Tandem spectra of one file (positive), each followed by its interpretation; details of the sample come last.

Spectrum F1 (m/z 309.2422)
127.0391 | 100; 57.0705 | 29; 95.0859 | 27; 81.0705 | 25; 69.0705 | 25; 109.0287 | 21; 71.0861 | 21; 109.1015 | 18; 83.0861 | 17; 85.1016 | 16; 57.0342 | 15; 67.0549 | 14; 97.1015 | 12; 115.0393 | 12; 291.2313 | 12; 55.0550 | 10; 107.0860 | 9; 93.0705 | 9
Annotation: Ion formula C19H33O3+; adduct and structure open. (p = 1.00). Eluted at 11.0 min.
Annotated peaks: 127.0391 C6H7O3+; 115.0393 C5H7O3+; 109.1015 C8H13+; 109.0287 C6H5O2+; 107.0860 C8H11+; 97.1015 C7H13+; 95.0859 C7H11+; 93.0705 C7H9+; 85.1016 C6H13+; 83.0861 C6H11+; 81.0705 C6H9+; 71.0861 C5H11+; 69.0705 C5H9+; 67.0549 C5H7+; 57.0705 C4H9+; 57.0342 C3H5O+; 55.0550 C4H7+

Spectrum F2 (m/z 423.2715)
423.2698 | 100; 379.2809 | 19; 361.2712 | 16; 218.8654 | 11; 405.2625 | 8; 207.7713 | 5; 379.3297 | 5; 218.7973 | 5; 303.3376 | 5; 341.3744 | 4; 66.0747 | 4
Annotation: No annotation. Eluted at 11.0 min.

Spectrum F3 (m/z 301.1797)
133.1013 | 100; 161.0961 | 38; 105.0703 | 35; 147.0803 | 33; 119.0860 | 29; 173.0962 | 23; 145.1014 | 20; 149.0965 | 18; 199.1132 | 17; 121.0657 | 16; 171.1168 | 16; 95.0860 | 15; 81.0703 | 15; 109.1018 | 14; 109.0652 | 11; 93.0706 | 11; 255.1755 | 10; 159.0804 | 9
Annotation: Ion formula C19H25O3+; adduct and structure open. (p = 0.99). Eluted at 11.0 min.
Annotated peaks: 255.1755 C18H23O+ (CH2O2 lost); 199.1132 C14H15O+; 173.0962 C12H13O+; 171.1168 C13H15+; 161.0961 C11H13O+; 159.0804 C11H11O+; 149.0965 C10H13O+; 147.0803 C10H11O+; 145.1014 C11H13+; 133.1013 C10H13+; 121.0657 C8H9O+; 119.0860 C9H11+; 109.1018 C8H13+; 109.0652 C7H9O+; 105.0703 C8H9+; 95.0860 C7H11+; 93.0706 C7H9+; 81.0703 C6H9+

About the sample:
Sample origin: Nostoc punctiforme PCC 73102
MS platform: Q Exactive HF
Extract: solid-phase extraction of supernatant
Material: culture supernatant (SPE)
Method: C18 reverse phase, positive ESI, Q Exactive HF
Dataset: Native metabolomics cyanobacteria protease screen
